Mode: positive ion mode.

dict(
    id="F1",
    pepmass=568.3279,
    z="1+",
    peaks=[(295.168,1000,"C20H23O2+"),(313.179,854,"C20H25O3+"),(267.173,342,"C19H23O+"),(417.204,205),(277.157,199,"C20H21O+"),(285.184,154,"C19H25O2+"),(249.163,142,"C19H21+"),(191.106,138,"C12H15O2+"),(411.250,126,"C26H35O4+"),(296.171,120),(225.127,110,"C16H17O+"),(314.180,98),(173.095,94),(211.110,78),(253.121,77,"C17H17O2+"),(105.033,72,"C7H5O+"),(163.110,68),(123.080,66,"C8H11O+"),(107.085,59,"C8H11+"),(255.137,59,"C17H19O2+"),(229.122,57,"C15H17O2+"),(145.100,53,"C11H13+")]
)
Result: Ion C33H46NO7+, likely [M+NH4]+ of C33H42O7; structure open. Class: Prenol lipids. Confidence 1.00. Eluted at 10.0 min.

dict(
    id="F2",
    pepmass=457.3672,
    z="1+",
    peaks=[(457.365,1000,"precursor"),(439.354,590,"C30H47O2+"),(399.319,290),(135.116,260,"C10H15+"),(421.341,246),(109.101,223,"C8H13+"),(107.085,219,"C8H11+"),(411.355,206),(203.179,189,"C15H23+"),(440.360,182),(177.161,181),(165.124,180),(123.114,177),(95.085,156,"C7H11+"),(175.147,146,"C13H19+"),(149.133,142,"C11H17+"),(423.326,142,"C29H43O2+"),(215.180,137,"C16H23+"),(133.099,134),(173.131,131,"C13H17+"),(93.070,119,"C7H9+"),(137.132,115,"C10H17+")]
)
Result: The ion is C30H49O3+. Confidence 1.00. Eluted at 10.0 min.

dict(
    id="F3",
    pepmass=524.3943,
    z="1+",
    peaks=[(107.086,1000,"C8H11+"),(109.100,795,"C8H13+"),(147.116,748,"C11H15+"),(93.070,729,"C7H9+"),(524.394,667,"precursor"),(135.116,657,"C10H15+"),(133.101,630,"C10H13+"),(121.100,592,"C9H13+"),(95.084,563,"C7H11+"),(175.147,547,"C13H19+"),(159.115,493),(105.070,482,"C8H9+"),(145.100,447),(119.084,413),(257.225,412),(161.133,388,"C12H17+"),(149.130,382),(81.069,375,"C6H9+"),(173.133,344,"C13H17+"),(189.164,288,"C14H21+"),(125.096,275,"C8H13O+"),(439.355,269)]
)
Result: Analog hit: a known compound | CCC1C(O)C2C(CC(O)C3(C)C(C(C)CC(C)C(=O)O)CCC23)C2(C)CCC(O)CC12 | [M+NH4]+ | delta +56.0262 | +C3H4O. Ion C30H54NO6+, neutral C30H50O6. The scaffold is a hypothesis. Eluted at 10.0 min.

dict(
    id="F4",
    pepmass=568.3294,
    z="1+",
    peaks=[(295.169,1000,"C20H23O2+"),(313.179,982,"C20H25O3+"),(267.173,295,"C19H23O+"),(417.204,185),(277.158,161,"C20H21O+"),(411.251,129,"C26H35O4+"),(285.184,128,"C19H25O2+"),(191.106,127,"C12H15O2+"),(249.162,125,"C19H21+"),(296.171,112),(314.182,96),(225.125,85),(173.096,79,"C12H13O+"),(253.121,71,"C17H17O2+"),(211.112,57,"C15H15O+"),(105.033,54,"C7H5O+"),(227.141,52,"C16H19O+"),(163.111,52,"C11H15O+"),(255.136,50,"C17H19O2+"),(533.291,47,"C33H41O6+"),(199.111,47,"C14H15O+"),(145.100,42)]
)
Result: Ion C33H46NO7+, likely [M+NH4]+ of C33H42O7; structure open. Class: Prenol lipids. Confidence 1.00. Eluted at 10.0 min.

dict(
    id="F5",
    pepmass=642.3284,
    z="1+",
    peaks=[(311.162,1000,"C20H23O3+"),(293.152,529,"C20H21O2+"),(265.158,263,"C19H21O+"),(312.165,205),(283.167,158,"C19H23O2+"),(275.140,135),(354.176,130,"C14H28NO9+"),(294.154,128),(353.173,127,"C22H25O4+"),(449.191,115),(565.276,107,"C33H41O8+"),(247.146,100),(121.027,89),(251.142,71,"C18H19O+"),(223.112,61,"C16H15O+"),(291.157,61,"C17H23O4+"),(161.095,55,"C11H13O+"),(201.091,55,"C13H13O2+"),(329.172,52,"C20H25O4+"),(237.162,51,"C18H21+"),(233.134,48,"C18H17+"),(267.136,48,"C18H19O2+")]
)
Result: Ion C35H48NO10+, likely [M+NH4]+ of C35H44O10; structure open. Class: Prenol lipids. Confidence 0.97. Eluted at 10.1 min.

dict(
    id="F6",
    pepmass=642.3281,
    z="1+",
    peaks=[(311.163,1000,"C20H23O3+"),(293.152,467,"C20H21O2+"),(265.156,191),(283.167,140),(312.165,137),(275.142,100,"C20H19O+"),(565.276,95,"C33H41O8+"),(121.027,90),(449.191,90),(247.147,85,"C19H19+"),(294.154,80),(161.095,78),(251.141,61),(353.171,60),(227.104,59),(237.163,58,"C18H21+"),(291.156,52),(195.115,52),(223.109,51),(329.171,50),(189.090,50,"C12H13O2+"),(431.182,46)]
)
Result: Ion C35H48NO10+, likely [M+NH4]+ of C35H44O10; structure open. Class: Prenol lipids. Confidence 0.97. Eluted at 10.1 min.

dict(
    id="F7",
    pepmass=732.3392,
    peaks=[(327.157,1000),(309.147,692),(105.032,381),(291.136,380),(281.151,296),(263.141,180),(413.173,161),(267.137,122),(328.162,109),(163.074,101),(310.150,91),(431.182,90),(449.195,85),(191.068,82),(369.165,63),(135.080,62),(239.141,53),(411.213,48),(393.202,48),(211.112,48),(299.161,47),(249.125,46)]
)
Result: Not annotated. Eluted at 10.1 min.

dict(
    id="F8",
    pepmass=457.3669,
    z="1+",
    peaks=[(457.365,1000,"precursor"),(439.356,615,"C30H47O2+"),(135.116,245,"C10H15+"),(109.100,209,"C8H13+"),(399.320,209),(421.343,201),(147.116,188,"C11H15+"),(133.102,187,"C10H13+"),(107.084,186),(149.131,172),(159.116,171),(95.085,165,"C7H11+"),(123.114,164),(161.132,141,"C12H17+"),(121.101,137,"C9H13+"),(203.179,135,"C15H23+"),(189.162,132),(145.099,123),(175.148,119,"C13H19+"),(137.132,108,"C10H17+"),(187.147,105,"C14H19+"),(173.131,105,"C13H17+")]
)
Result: Level 3: related to the [M+H]+ ion of 2a-Acetoxy-3,22-stictandione, CC(=O)OC1CC2(C)C(CCC3(C)C2CCC2C4(C)CCC(C)(C)C(=O)C4CCC23C)C(C)(C)C1=O, with -C2H2O (-42.0106 Da). Formula C30H48O3, [M+H]+. The scaffold is a hypothesis. Eluted at 10.2 min.

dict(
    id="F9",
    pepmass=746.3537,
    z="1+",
    peaks=[(309.148,1000,"C20H21O3+"),(281.150,433),(291.136,419,"C20H19O2+"),(327.158,414,"C20H23O4+"),(105.033,412,"C7H5O+"),(263.144,268,"C19H19O+"),(431.188,198),(157.063,185),(310.150,143),(407.221,134,"C26H31O4+"),(235.146,92),(175.074,88,"C11H11O2+"),(279.141,88),(191.070,86,"C11H11O3+"),(223.116,84,"C9H19O6+"),(413.175,81,"C27H25O4+"),(185.093,75),(369.169,70,"C22H25O5+"),(299.167,68),(253.158,67,"C18H21O+"),(239.103,67),(163.071,66)]
)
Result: Ion C42H52NO11+, likely [M+NH4]+ of C42H48O11; structure open. Class: Prenol lipids. Confidence 0.96. Eluted at 10.2 min.

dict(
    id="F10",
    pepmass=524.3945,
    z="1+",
    peaks=[(107.085,1000,"C8H11+"),(109.101,891,"C8H13+"),(135.116,837,"C10H15+"),(147.116,790,"C11H15+"),(81.070,720,"C6H9+"),(95.085,649,"C7H11+"),(121.100,647,"C9H13+"),(133.101,633,"C10H13+"),(145.101,625,"C11H13+"),(159.116,615,"C12H15+"),(119.085,587,"C9H11+"),(105.070,537,"C8H9+"),(93.069,513,"C7H9+"),(161.130,495),(173.131,464,"C13H17+"),(187.147,434,"C14H19+"),(149.131,387,"C11H17+"),(175.148,373,"C13H19+"),(524.393,355,"precursor"),(189.162,344),(125.096,268,"C8H13O+"),(131.084,244,"C10H11+")]
)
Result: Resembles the [M+NH4]+ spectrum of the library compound (CCC1C(O)C2C(CC(O)C3(C)C(C(C)CC(C)C(=O)O)CCC23)C2(C)CCC(O)CC12, m/z 468.3684); the precursor differs by +C3H4O. Likely C30H50O6, observed as [M+NH4]+. The formula is firmer than the structure. Eluted at 10.3 min.

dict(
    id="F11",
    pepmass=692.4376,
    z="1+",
    peaks=[(309.146,1000,"C20H21O3+"),(327.157,607,"C20H23O4+"),(281.151,273),(425.229,267),(291.136,192,"C20H19O2+"),(105.033,160,"C7H5O+"),(71.087,106),(263.138,89),(407.216,82),(328.162,74),(443.236,73),(310.149,73),(213.126,67,"C15H17O+"),(311.162,64,"C20H23O3+"),(99.080,62,"C6H11O+"),(541.311,55),(239.108,54,"C16H15O2+"),(293.155,54,"C20H21O2+"),(229.118,52),(253.159,49,"C18H21O+"),(282.154,47),(235.107,44)]
)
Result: Ion C38H62NO10+, likely [M+NH4]+ of C38H58O10; structure open. Class: Prenol lipids. Confidence 0.97. Eluted at 10.3 min.

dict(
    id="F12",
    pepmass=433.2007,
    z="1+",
    peaks=[(105.033,1000,"C7H5O+"),(311.164,475,"C20H23O3+"),(293.151,273),(283.170,250,"C19H23O2+"),(265.157,166,"C19H21O+"),(433.197,136,"precursor"),(223.111,100,"C16H15O+"),(312.168,77),(225.127,64,"C16H17O+"),(415.191,64,"C27H27O4+"),(223.148,62,"C17H19+"),(251.146,61),(269.153,59,"C18H21O2+"),(267.169,58),(294.159,48),(147.079,47,"C10H11O+"),(295.171,46,"C20H23O2+"),(241.122,45,"C16H17O2+"),(284.172,45),(195.119,45),(269.115,45,"C17H17O3+"),(197.134,45,"C15H17+")]
)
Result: The ion is C27H29O5+. Confidence 0.99. Eluted at 10.3 min.

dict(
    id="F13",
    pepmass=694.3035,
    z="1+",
    peaks=[(311.163,1000,"C20H23O3+"),(105.033,924,"C7H5O+"),(293.152,657,"C20H21O2+"),(265.158,418,"C19H21O+"),(415.190,278,"C27H27O4+"),(283.168,269,"C19H23O2+"),(537.227,153,"C34H33O6+"),(433.199,143,"C27H29O5+"),(159.080,132,"C11H11O+"),(312.166,124),(191.069,98,"C11H11O3+"),(269.150,97),(163.075,94,"C10H11O2+"),(329.172,90),(275.142,89,"C20H19O+"),(251.141,81,"C18H19O+"),(387.190,80),(294.157,79),(247.146,76),(211.110,74,"C15H15O+"),(223.111,71,"C16H15O+"),(165.090,69,"C10H13O2+")]
)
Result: Ion C41H44NO9+, likely [M+NH4]+ of C41H40O9; structure open. Class: Prenol lipids. Confidence 0.99. Eluted at 10.3 min.
Structure candidates for C41H40O9 [M+NH4]+, most likely first: 0.21 CC1=CC2C(O)(CC(COC(=O)c3ccccc3)=CC3C4C(C)(C)C4(OC(=O)c4ccccc4)C(OC(=O)c4ccccc4)C(C)C32O)C1=O; 0.05 CC1=CC2C(=O)C3(C=C(C)C(OC(=O)c4ccccc4)C3(O)C1O)C(C)CC1(OC(=O)c3ccccc3)C2C1(C)COC(=O)c1ccccc1; 0.74 not listed

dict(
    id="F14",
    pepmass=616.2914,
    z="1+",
    peaks=[(295.167,1000,"C20H23O2+"),(105.033,308,"C7H5O+"),(267.173,182,"C19H23O+"),(277.157,171,"C20H21O+"),(417.204,144,"C27H29O4+"),(296.171,128),(249.161,110),(313.178,69,"C20H25O3+"),(211.110,65,"C15H15O+"),(225.126,61,"C16H17O+"),(159.078,55),(399.194,53,"C27H27O3+"),(253.120,52),(237.125,48),(213.127,45,"C15H17O+"),(173.094,38),(253.156,36),(187.074,33),(185.097,31),(221.132,28),(207.115,28),(239.177,26)]
)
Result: Ion C36H42NO8+, likely [M+NH4]+ of C36H38O8; structure open. Class: Prenol lipids. Confidence 0.98. Eluted at 10.3 min.

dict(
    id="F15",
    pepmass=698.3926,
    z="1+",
    peaks=[(327.159,1000,"C20H23O4+"),(309.147,487,"C20H21O3+"),(281.153,204,"C19H21O2+"),(291.137,136,"C20H19O2+"),(328.161,102),(425.231,91,"C26H33O5+"),(263.141,87,"C19H19O+"),(267.137,74,"C18H19O2+"),(547.266,71),(163.074,63,"C10H11O2+"),(310.151,62),(345.168,60,"C20H25O5+"),(299.162,58,"C19H23O3+"),(105.033,57,"C7H5O+"),(449.195,53,"C27H29O6+"),(191.070,51,"C11H11O3+"),(241.121,38),(239.142,37),(431.182,37),(285.146,33),(407.223,31),(239.105,30)]
)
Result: Ion C39H56NO10+, likely [M+NH4]+ of C39H52O10; structure open. Class: Prenol lipids. Confidence 0.97. Eluted at 10.5 min.

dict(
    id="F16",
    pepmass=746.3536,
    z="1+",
    peaks=[(105.032,1000,"C7H5O+"),(309.146,809,"C20H21O3+"),(281.151,406),(157.063,363),(413.173,325,"C27H25O4+"),(291.134,282),(263.142,208,"C19H19O+"),(239.105,194,"C16H15O2+"),(431.181,181,"C19H29NO10+•"),(327.160,152,"C20H23O4+"),(175.075,135,"C11H11O2+"),(253.156,102),(279.135,82),(310.153,74),(195.115,73),(235.106,72),(185.094,64),(279.099,61),(267.135,61),(171.081,55,"C12H11O+"),(197.093,55),(239.139,50)]
)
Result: Ion C42H52NO11+, likely [M+NH4]+ of C42H48O11; structure open. Class: Prenol lipids. Confidence 0.95. Eluted at 10.5 min.

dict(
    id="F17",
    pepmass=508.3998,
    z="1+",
    peaks=[(135.116,1000,"C10H15+"),(109.100,921,"C8H13+"),(175.147,692),(81.070,674,"C6H9+"),(95.085,666,"C7H11+"),(121.101,629,"C9H13+"),(133.100,629),(107.085,608,"C8H11+"),(147.116,607,"C11H15+"),(145.100,587),(159.116,570,"C12H15+"),(173.131,535),(93.070,502,"C7H9+"),(423.360,473),(161.130,453),(189.162,440),(137.131,431),(123.116,426,"C9H15+"),(203.178,422,"C15H23+"),(149.131,422),(119.084,409),(201.162,391)]
)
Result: Ion C30H54NO5+, likely [M+NH4]+ of C30H50O5; structure open. Confidence 0.96. Eluted at 10.5 min.

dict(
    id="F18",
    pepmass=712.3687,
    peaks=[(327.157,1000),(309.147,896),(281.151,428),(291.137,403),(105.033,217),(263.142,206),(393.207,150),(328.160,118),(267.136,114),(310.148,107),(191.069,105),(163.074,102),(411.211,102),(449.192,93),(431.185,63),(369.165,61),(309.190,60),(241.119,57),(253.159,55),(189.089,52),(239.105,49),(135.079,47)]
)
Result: No confident match or formula. Eluted at 10.5 min.

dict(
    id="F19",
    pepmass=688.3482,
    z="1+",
    peaks=[(311.162,1000,"C20H23O3+"),(293.152,924,"C20H21O2+"),(105.032,830,"C7H5O+"),(265.156,408),(283.166,277),(415.187,254,"C27H27O4+"),(159.080,175,"C11H11O+"),(275.143,144,"C20H19O+"),(312.163,132),(294.154,128),(239.103,115),(241.121,106,"C16H17O2+"),(409.233,104),(223.110,103,"C16H15O+"),(247.147,96,"C19H19+"),(227.105,94,"C15H15O2+"),(237.161,94),(433.198,89,"C27H29O5+"),(427.243,80),(189.088,79),(207.115,77,"C16H15+"),(211.110,72,"C15H15O+")]
)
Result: Ion C40H50NO9+, likely [M+NH4]+ of C40H46O9; structure open. Class: Prenol lipids. Confidence 0.96. Eluted at 10.5 min.
Structure candidates for C40H46O9 [M+NH4]+, most likely first: 0.07 CC1=CC2C(=O)C3(C=C(C)C(OC(=O)c4ccccc4)C3(O)C1O)C(C)CC1(OC(=O)C(C)C(C)C)C2C1(C)COC(=O)c1ccccc1 (in silico); 0.06 CC1=CC2C(=O)C3(C=C(C)C(OC(=O)C(C)C(C)C)C3(O)C1O)C(C)CC1(OC(=O)c3ccccc3)C2C1(C)COC(=O)c1ccccc1; 0.87 not listed

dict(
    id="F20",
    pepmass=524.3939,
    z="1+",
    peaks=[(107.085,1000,"C8H11+"),(135.115,802),(119.084,785,"C9H11+"),(524.393,770,"precursor"),(93.070,764,"C7H9+"),(81.071,757,"C6H9+"),(95.085,727,"C7H11+"),(147.116,691,"C11H15+"),(105.070,651,"C8H9+"),(133.100,632,"C10H13+"),(145.102,599,"C11H13+"),(121.101,573,"C9H13+"),(109.101,524,"C8H13+"),(91.055,469,"C7H7+"),(159.114,459),(161.132,434,"C12H17+"),(189.163,424,"C14H21+"),(149.135,335),(123.116,330,"C9H15+"),(171.115,316),(137.132,286,"C10H17+"),(201.162,279)]
)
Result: The ion is C30H54NO6+. Confidence 0.97. Eluted at 10.5 min.

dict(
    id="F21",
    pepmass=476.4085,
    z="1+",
    peaks=[(441.370,1000,"C30H49O2+"),(459.381,385,"C30H51O3+"),(423.360,262,"C30H47O+"),(233.189,244,"C16H25O+"),(442.374,165),(476.405,123,"precursor"),(203.177,122),(251.198,116),(177.161,93),(247.204,91,"C17H27O+"),(191.178,89),(460.381,80,"C29H50NO3+"),(201.163,77,"C15H21+"),(135.117,75,"C10H15+"),(109.101,64,"C8H13+"),(405.350,62,"C30H45+"),(217.192,62),(121.099,62),(189.162,61),(229.194,61,"C17H25+"),(424.363,55),(95.085,51,"C7H11+")]
)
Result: Ion C30H54NO3+, likely [M+NH4]+ of C30H50O3; structure open. Confidence 0.99. Eluted at 10.5 min.

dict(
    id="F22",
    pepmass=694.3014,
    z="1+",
    peaks=[(311.162,1000,"C20H23O3+"),(293.151,481),(105.032,371,"C7H5O+"),(265.156,239),(415.185,201,"C19H29NO9+•"),(283.169,179,"C19H23O2+"),(433.198,119,"C27H29O5+"),(555.234,112,"C34H35O7+"),(247.146,110,"C19H19+"),(275.140,96),(251.141,89,"C18H19O+"),(297.109,88),(312.165,88),(237.163,61,"C18H21+"),(333.240,61),(294.155,51),(269.156,50),(161.096,49,"C11H13O+"),(223.112,48,"C16H15O+"),(171.077,44),(223.149,43,"C17H19+"),(159.115,41)]
)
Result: The ion is C41H44NO9+. Class: Prenol lipids. Confidence 0.99. Eluted at 10.6 min.

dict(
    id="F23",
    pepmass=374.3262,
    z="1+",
    peaks=[(265.251,1000,"C18H33O+"),(339.287,613,"C21H39O3+"),(247.240,361),(357.296,213),(266.255,122),(283.264,106,"C18H35O2+"),(135.117,102,"C10H15+"),(149.132,86,"C11H17+"),(95.085,79,"C7H11+"),(109.100,72,"C8H13+"),(121.100,66),(340.290,64),(81.070,53,"C6H9+"),(165.163,43,"C12H21+"),(97.101,39),(83.085,36),(151.150,34),(123.114,33),(248.244,31),(111.115,27),(163.145,23),(358.295,21)]
)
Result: [M+NH4]+ of MG 18:1, C21H40O4. Confidence 0.92. Eluted at 10.6 min.

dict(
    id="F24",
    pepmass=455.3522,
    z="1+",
    peaks=[(455.349,1000,"precursor"),(437.340,580,"C30H45O2+"),(177.163,504,"C13H21+"),(189.162,263,"C14H21+"),(409.342,247),(203.175,215),(201.162,170,"C15H21+"),(109.101,140,"C8H13+"),(438.343,134),(133.103,124),(327.232,122,"C22H31O2+"),(191.179,115,"C14H23+"),(127.111,105,"C8H15O+"),(95.086,94,"C7H11+"),(159.119,92),(145.098,89),(161.136,75),(135.117,74,"C10H15+"),(137.133,74,"C10H17+"),(213.162,73,"C16H21+"),(107.085,72,"C8H11+"),(193.157,71)]
)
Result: The ion is C30H47O3+. Class: Prenol lipids. Confidence 1.00. Eluted at 10.7 min.

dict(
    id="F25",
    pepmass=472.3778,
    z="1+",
    peaks=[(437.339,1000,"C30H45O2+"),(455.350,935,"C30H47O3+"),(177.163,741,"C13H21+"),(438.343,246),(456.354,188),(409.343,180,"C29H45O+"),(189.162,156),(109.100,140,"C8H13+"),(203.175,136),(195.172,86),(163.147,84,"C12H19+"),(341.246,83,"C23H33O2+"),(259.165,73),(472.383,66,"precursor"),(137.132,61,"C10H17+"),(127.109,58),(249.181,58),(329.246,57,"C22H33O2+"),(391.337,56,"C29H43+"),(215.178,53,"C16H23+"),(191.180,52,"C14H23+"),(95.084,51)]
)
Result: Ion C30H50NO3+, likely [M+NH4]+ of C30H46O3; structure open. Confidence 0.98. Eluted at 10.7 min.

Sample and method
Source: Euphorbia cyparissias
Instrument: Maxis II q-TOF
Preparation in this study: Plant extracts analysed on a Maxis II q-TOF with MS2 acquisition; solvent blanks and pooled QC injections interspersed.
Title: Various plant parts
